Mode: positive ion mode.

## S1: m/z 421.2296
mz 81.069 | y 2 | assignment C6H9+
mz 83.085 | y 2 | assignment C6H11+
mz 85.101 | y 2 | assignment C6H13+
mz 95.085 | y 2 | assignment C7H11+
mz 97.100 | y 2 | assignment C7H13+
mz 107.085 | y 2 | assignment C8H11+
mz 109.100 | y 2 | assignment C8H13+
mz 125.095 | y 3 | assignment C8H13O+
mz 129.090 | y 2 | assignment C7H13O2+
mz 141.088 | y 2 | assignment C6H14NaO2+
mz 143.106 | y 3 | assignment C8H15O2+
mz 146.981 | y 35 | assignment C2H5NaO4P+
mz 149.022 | y 14
mz 167.033 | y 2
mz 203.043 | y 7 | assignment C6H13NaO4P+
mz 221.053 | y 12 | assignment C6H15NaO5P+
mz 321.141 | y 31 | assignment C12H27NaO6P+ loss of C6H12O
mz 421.230 | y 100 | assignment C18H39NaO7P+ (precursor)
Assignment: Ion C18H39NaO7P+, likely [M+Na]+ of C18H39O7P; structure open. Likely class: Organic phosphoric acids and derivatives. Confidence 1.00. It comes off at 10.7 min.
Candidates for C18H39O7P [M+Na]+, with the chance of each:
Tri(butoxyethyl)phosphate, CCCCOCCOP(=O)(OCCOCCCC)OCCOCCCC (0.32)
tris[2-(2-methylpropoxy)ethyl] phosphate, CC(C)COCCOP(=O)(OCCOCC(C)C)OCCOCC(C)C (0.09)
tris(6-hydroxyhexyl) phosphate, O=P(OCCCCCCO)(OCCCCCCO)OCCCCCCO (0.07)
not listed (0.52)

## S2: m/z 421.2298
mz 81.070 | y 2 | assignment C6H9+
mz 83.085 | y 2 | assignment C6H11+
mz 89.059 | y 1
mz 93.069 | y 1
mz 95.085 | y 2 | assignment C7H11+
mz 97.100 | y 2 | assignment C7H13+
mz 107.085 | y 2 | assignment C8H11+
mz 109.100 | y 2 | assignment C8H13+
mz 121.100 | y 1
mz 123.116 | y 1
mz 125.095 | y 2 | assignment C8H13O+
mz 141.088 | y 2 | assignment C6H14NaO2+
mz 143.106 | y 1
mz 146.981 | y 34 | assignment C2H5NaO4P+
mz 149.022 | y 10
mz 203.043 | y 6 | assignment C6H13NaO4P+
mz 221.054 | y 11 | assignment C6H15NaO5P+
mz 321.142 | y 31 | assignment C12H27NaO6P+ loss of C6H12O
mz 421.229 | y 100 | assignment C18H39NaO7P+ (precursor)
Assignment: Ion C18H39NaO7P+, likely [M+Na]+ of C18H39O7P; structure open. Likely class: Organic phosphoric acids and derivatives. Confidence 1.00. It comes off at 10.9 min.
Candidates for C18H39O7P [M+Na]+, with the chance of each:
Tri(butoxyethyl)phosphate, CCCCOCCOP(=O)(OCCOCCCC)OCCOCCCC (0.32)
tris(6-hydroxyhexyl) phosphate, O=P(OCCCCCCO)(OCCCCCCO)OCCCCCCO (0.06)
tris[2-(2-methylpropoxy)ethyl] phosphate, CC(C)COCCOP(=O)(OCCOCC(C)C)OCCOCC(C)C (0.05)
not listed (0.57)

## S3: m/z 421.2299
mz 81.069 | y 2
mz 83.085 | y 2
mz 89.059 | y 1
mz 95.085 | y 2
mz 97.064 | y 1
mz 97.101 | y 2
mz 107.085 | y 1
mz 109.100 | y 2
mz 119.085 | y 1
mz 121.100 | y 1
mz 123.116 | y 1
mz 125.095 | y 1
mz 133.100 | y 1
mz 135.116 | y 1
mz 141.088 | y 2 | assignment C6H14NaO2+
mz 146.981 | y 34 | assignment C2H5NaO4P+
mz 149.022 | y 8
mz 203.043 | y 6 | assignment C6H13NaO4P+
mz 221.054 | y 11 | assignment C6H15NaO5P+
mz 321.142 | y 32 | assignment C12H27NaO6P+ loss of C6H12O
mz 421.230 | y 100 | assignment C18H39NaO7P+ (precursor)
Assignment: [M+Na]+ of C18H39O7P. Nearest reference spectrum Tri(butoxyethyl)phosphate, O(CCCC)CCOP(=O)(OCCOCCCC)OCCOCCCC; the fit is partial, so an isomer is as likely. Compound class: Organic acids and derivatives > Organic phosphoric acids and derivatives. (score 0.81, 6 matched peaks). It comes off at 11.0 min.

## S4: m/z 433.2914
mz 79.054 | y 2 | assignment C6H7+
mz 81.069 | y 8 | assignment C6H9+
mz 83.049 | y 9 | assignment C5H7O+
mz 83.085 | y 4 | assignment C6H11+
mz 85.064 | y 3 | assignment C5H9O+
mz 93.069 | y 6 | assignment C7H9+
mz 95.085 | y 10 | assignment C7H11+
mz 97.064 | y 6 | assignment C6H9O+
mz 105.069 | y 4 | assignment C8H9+
mz 107.085 | y 6 | assignment C8H11+
mz 109.100 | y 13 | assignment C8H13+
mz 119.085 | y 5 | assignment C9H11+
mz 121.100 | y 6 | assignment C9H13+
mz 123.079 | y 3 | assignment C8H11O+
mz 123.116 | y 4 | assignment C9H15+
mz 125.059 | y 8 | assignment C7H9O2+
mz 131.085 | y 3 | assignment C10H11+
mz 133.100 | y 5 | assignment C10H13+
mz 135.116 | y 6 | assignment C10H15+
mz 137.095 | y 3 | assignment C9H13O+
mz 143.069 | y 39 | assignment C7H11O3+
mz 145.101 | y 4 | assignment C11H13+
mz 145.121 | y 12 | assignment C8H17O2+
mz 147.116 | y 3 | assignment C11H15+
mz 149.022 | y 15 | assignment C8H5O3+
mz 149.095 | y 2 | assignment C10H13O+
mz 149.132 | y 2 | assignment C11H17+
mz 157.100 | y 2 | assignment C12H13+
mz 159.116 | y 4 | assignment C12H15+
mz 161.131 | y 3 | assignment C12H17+
mz 173.131 | y 3 | assignment C13H17+
mz 175.147 | y 4 | assignment C13H19+
mz 185.131 | y 2 | assignment C14H17+
mz 199.147 | y 2 | assignment C15H19+
mz 209.018 | y 3
mz 433.290 | y 100 | assignment C26H41O5+ (precursor)
Assignment: The ion is C26H41O5+. Confidence 1.00. It comes off at 10.7 min.

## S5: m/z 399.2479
mz 83.085 | y 26 | assignment C6H11+
mz 98.983 | y 17 | assignment H4O4P+
mz 101.095 | y 38 | assignment C6H13O+
mz 109.100 | y 4
mz 124.999 | y 6 | assignment C2H6O4P+
mz 143.009 | y 17 | assignment C2H8O5P+
mz 199.072 | y 100 | assignment C6H16O5P+
mz 243.097 | y 3 | assignment C8H20O6P+ loss of C10H20O
mz 299.160 | y 39 | assignment C12H28O6P+ loss of C6H12O
Assignment: [M+H]+ of C18H39O7P. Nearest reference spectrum Tri(butoxyethyl)phosphate, CCCCOCCOP(=O)(OCCOCCCC)OCCOCCCC; the fit is partial, so an isomer is as likely. Belongs to Organic acids and derivatives / Organic phosphoric acids and derivatives. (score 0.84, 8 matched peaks). It comes off at 10.7 min.

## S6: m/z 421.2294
mz 95.085 | y 1
mz 107.085 | y 1
mz 109.101 | y 1
mz 141.088 | y 2 | assignment C6H14NaO2+
mz 146.981 | y 36 | assignment C2H5NaO4P+
mz 149.022 | y 5
mz 203.043 | y 7 | assignment C6H13NaO4P+
mz 221.054 | y 12 | assignment C6H15NaO5P+
mz 321.142 | y 32 | assignment C12H27NaO6P+ loss of C6H12O
mz 421.230 | y 100 | assignment C18H39NaO7P+ (precursor)
Assignment: Ion C18H39NaO7P+, likely [M+Na]+ of C18H39O7P; structure open. Likely class: Organic phosphoric acids and derivatives. Confidence 0.99. It comes off at 10.6 min.
Candidates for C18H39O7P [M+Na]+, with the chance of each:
Tri(butoxyethyl)phosphate, CCCCOCCOP(=O)(OCCOCCCC)OCCOCCCC (0.17)
not listed (0.83)

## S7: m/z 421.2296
mz 81.070 | y 2 | assignment C6H9+
mz 83.085 | y 2 | assignment C6H11+
mz 85.101 | y 2 | assignment C6H13+
mz 95.085 | y 1
mz 97.101 | y 3 | assignment C7H13+
mz 107.085 | y 2 | assignment C8H11+
mz 109.100 | y 1 | assignment C8H13+
mz 120.965 | y 3
mz 125.095 | y 10 | assignment C8H13O+
mz 141.088 | y 2 | assignment C6H14NaO2+
mz 143.106 | y 8 | assignment C8H15O2+
mz 146.981 | y 36 | assignment C2H5NaO4P+
mz 149.022 | y 29
mz 167.033 | y 2
mz 196.944 | y 1
mz 203.043 | y 6 | assignment C6H13NaO4P+
mz 221.054 | y 12 | assignment C6H15NaO5P+
mz 309.188 | y 1
mz 321.142 | y 31 | assignment C12H27NaO6P+ loss of C6H12O
mz 421.230 | y 100 | assignment C18H39NaO7P+ (precursor)
Assignment: Ion C18H39NaO7P+, likely [M+Na]+ of C18H39O7P; structure open. Likely class: Organic phosphoric acids and derivatives. Confidence 0.91. It comes off at 10.8 min.
Candidates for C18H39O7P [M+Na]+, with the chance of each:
Tri(butoxyethyl)phosphate, CCCCOCCOP(=O)(OCCOCCCC)OCCOCCCC (0.36)
tris[2-(2-methylpropoxy)ethyl] phosphate, CC(C)COCCOP(=O)(OCCOCC(C)C)OCCOCC(C)C (0.07)
not listed (0.57)

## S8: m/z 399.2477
mz 83.085 | y 27 | assignment C6H11+
mz 98.984 | y 17 | assignment H4O4P+
mz 101.095 | y 40 | assignment C6H13O+ (piece *CCOCCCC)
mz 124.999 | y 6 | assignment C2H6O4P+
mz 143.009 | y 17 | assignment C2H8O5P+
mz 199.072 | y 100 | assignment C6H16O5P+
mz 243.098 | y 3 | assignment C8H20O6P+ loss of C10H20O
mz 299.160 | y 38 | assignment C12H28O6P+ (piece *OP(=O)(OCCOCCCC)OCCOCCCC)
mz 399.246 | y 6 | assignment C18H40O7P+ (precursor)
Assignment: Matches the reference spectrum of Tri(butoxyethyl)phosphate. Formula C18H39O7P, ion [M+H]+, structure CCCCOCCOP(=O)(OCCOCCCC)OCCOCCCC. (Organic phosphoric acids and derivatives). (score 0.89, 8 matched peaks). It comes off at 10.4 min.

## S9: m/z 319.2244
mz 81.069 | y 12 | assignment C6H9+
mz 93.069 | y 9 | assignment C7H9+
mz 95.085 | y 22 | assignment C7H11+
mz 105.069 | y 7 | assignment C8H9+
mz 107.085 | y 14 | assignment C8H11+
mz 109.100 | y 23 | assignment C8H13+
mz 111.116 | y 32 | assignment C8H15+
mz 119.085 | y 11 | assignment C9H11+
mz 121.100 | y 12 | assignment C9H13+ loss of C11H18O3
mz 123.080 | y 7 | assignment C8H11O+ loss of C12H20O2
mz 123.116 | y 15 | assignment C9H15+ loss of C11H16O3
mz 133.100 | y 13 | assignment C10H13+ loss of C10H18O3
mz 135.116 | y 9 | assignment C10H15+ loss of C10H16O3
mz 137.095 | y 6 | assignment C9H13O+ loss of C11H18O2
mz 145.100 | y 6 | assignment C11H13+ loss of C9H18O3
mz 147.116 | y 16 | assignment C11H15+ loss of C9H16O3
mz 149.095 | y 7 | assignment C10H13O+ loss of C10H18O2
mz 149.132 | y 8 | assignment C11H17+ loss of C9H14O3
mz 151.111 | y 8 | assignment C10H15O+ loss of C10H16O2
mz 159.116 | y 7 | assignment C12H15+ loss of C8H16O3
mz 161.131 | y 8 | assignment C12H17+ loss of C8H14O3
mz 163.111 | y 9 | assignment C11H15O+ loss of C9H16O2
mz 165.126 | y 7 | assignment C11H17O+ loss of C9H14O2
mz 171.116 | y 6 | assignment C13H15+ loss of C7H16O3
mz 173.131 | y 9 | assignment C13H17+ loss of C7H14O3
mz 185.153 | y 31 | assignment C11H21O2+ loss of C9H10O
mz 191.105 | y 8 | assignment C12H15O2+ loss of C8H16O
mz 191.142 | y 10 | assignment C13H19O+ loss of C7H12O2
mz 193.121 | y 6 | assignment C12H17O2+ loss of C8H14O
mz 199.147 | y 10 | assignment C15H19+ loss of C5H12O3
mz 217.157 | y 9 | assignment C15H21O+ loss of C5H10O2
mz 255.209 | y 24 | assignment C19H27+ loss of CH2O2 + H2O
mz 263.163 | y 13 | assignment C16H23O3+ loss of C4H8
mz 273.219 | y 40 | assignment C19H29O+ loss of CH2O2
mz 301.214 | y 47 | assignment C20H29O2+ loss of H2O
mz 319.224 | y 100 | assignment C20H31O3+ (precursor)
Assignment: The ion is C20H31O3+. Confidence 1.00. It comes off at 10.4 min.

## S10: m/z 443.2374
mz 81.070 | y 4 | assignment C6H9+
mz 83.085 | y 4 | assignment C6H11+
mz 93.069 | y 2 | assignment C7H9+
mz 95.085 | y 5 | assignment C7H11+
mz 97.101 | y 2 | assignment C7H13+
mz 107.085 | y 3 | assignment C8H11+
mz 109.064 | y 1 | assignment C7H9O+
mz 109.100 | y 3 | assignment C8H13+
mz 119.085 | y 2 | assignment C9H11+
mz 121.100 | y 3 | assignment C9H13+
mz 123.116 | y 3 | assignment C9H15+
mz 131.085 | y 1 | assignment C10H11+
mz 133.100 | y 2 | assignment C10H13+
mz 135.079 | y 1 | assignment C9H11O+
mz 135.116 | y 2 | assignment C10H15+
mz 137.132 | y 2 | assignment C10H17+
mz 145.100 | y 2 | assignment C11H13+
mz 147.116 | y 2 | assignment C11H15+
mz 149.022 | y 2 | assignment C8H5O3+
mz 159.116 | y 2 | assignment C12H15+
mz 161.131 | y 1 | assignment C12H17+
mz 171.004 | y 2
mz 173.131 | y 1 | assignment C13H17+
mz 183.098 | y 7 | assignment C8H16NaO3+
mz 189.014 | y 5 | assignment C8H6NaO4+
mz 200.942 | y 2
mz 201.126 | y 2 | assignment C14H17O+
mz 259.056 | y 4 | assignment C12H12NaO5+ loss of C12H24O
mz 273.180 | y 1 | assignment C16H26NaO2+ loss of C8H10O4
mz 301.139 | y 8 | assignment C16H22NaO4+ loss of C8H14O2
mz 327.230 | y 2 | assignment C22H31O2+ loss of C2H5NaO4
mz 331.113 | y 14 | assignment C16H20NaO6+ loss of C8H16
mz 371.180 | y 13 | assignment C20H28NaO5+ loss of C4H8O
mz 425.294 | y 2
mz 425.341 | y 2
mz 443.238 | y 100 | assignment C24H36NaO6+ (precursor)
Assignment: Ion C24H36NaO6+, likely [M+Na]+ of C24H36O6; structure open. Likely class: Benzene and substituted derivatives. Confidence 0.98. It comes off at 10.8 min.

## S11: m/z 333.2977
mz 81.070 | y 6 | assignment C6H9+
mz 83.085 | y 10 | assignment C6H11+
mz 85.101 | y 100 | assignment C6H13+
mz 89.059 | y 89
mz 90.091 | y 7
mz 93.069 | y 5 | assignment C7H9+
mz 95.085 | y 10 | assignment C7H11+
mz 97.101 | y 5 | assignment C7H13+
mz 99.116 | y 8 | assignment C7H15+
mz 107.070 | y 6 | assignment C4H11O3+
mz 107.085 | y 7 | assignment C8H11+
mz 108.994 | y 4
mz 109.100 | y 9 | assignment C8H13+
mz 117.090 | y 19 | assignment C6H13O2+
mz 119.085 | y 4 | assignment C9H11+
mz 121.064 | y 3
mz 121.100 | y 6 | assignment C9H13+
mz 123.116 | y 6 | assignment C9H15+
mz 130.086 | y 3
mz 133.085 | y 12
mz 133.100 | y 4 | assignment C10H13+
mz 135.116 | y 5 | assignment C10H15+ loss of C9H26O4
mz 141.163 | y 7 | assignment C10H21+ loss of C9H20O4
mz 147.116 | y 4 | assignment C11H15+ loss of C8H26O4
mz 149.132 | y 7 | assignment C11H17+ loss of C8H24O4
mz 151.096 | y 48 | assignment C6H15O4+ loss of C13H26
mz 159.116 | y 3
mz 163.110 | y 3
mz 193.142 | y 4
mz 221.119 | y 9
mz 273.218 | y 4
mz 315.228 | y 5
Assignment: Ion C19H41O4+, likely [M+H]+ of C19H40O4; structure open. Confidence 0.94. It comes off at 10.9 min.
Candidates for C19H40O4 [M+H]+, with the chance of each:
1-[1-(1-decoxypropan-2-yloxy)propan-2-yloxy]propan-2-ol, CCCCCCCCCCOCC(C)OCC(C)OCC(C)O (0.26)
2-[2-(2-tridecoxyethoxy)ethoxy]ethanol, CCCCCCCCCCCCCOCCOCCOCCO (0.11)
CC(CO)OCC(C)OCC(C)OC(C)(C)C(C)CC(C)(C)C (0.03)
not listed (0.60)

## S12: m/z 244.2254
mz 83.085 | y 9 | assignment C6H11+ loss of C8H19NO2
mz 85.101 | y 15 | assignment C6H13+ loss of C8H17NO2
mz 88.075 | y 32 | assignment C4H10NO+ loss of C10H20O
mz 95.085 | y 2 | assignment C7H11+ loss of C7H19NO2
mz 97.101 | y 1
mz 107.085 | y 3 | assignment C8H11+ loss of C6H19NO2
mz 109.100 | y 9 | assignment C8H13+ loss of C6H17NO2
mz 111.116 | y 42 | assignment C8H15+ loss of C6H15NO2
mz 116.106 | y 4 | assignment C6H14NO+ loss of C8H16O
mz 129.126 | y 9 | assignment C8H17O+ loss of C6H13NO
mz 135.116 | y 2
mz 184.205 | y 2 | assignment C12H26N+ loss of C2H4O2
mz 244.226 | y 100 | assignment C14H30NO2+ (precursor)
Assignment: The ion is C14H30NO2+. Confidence 0.98. It comes off at 10.6 min.

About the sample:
Source given for the study: environmental samples
MS platform: Q Exactive
Run details: time: time point A; bloom: 2; setting: BEAST 2018 mesocosm experiment; material: sea spray aerosol
Data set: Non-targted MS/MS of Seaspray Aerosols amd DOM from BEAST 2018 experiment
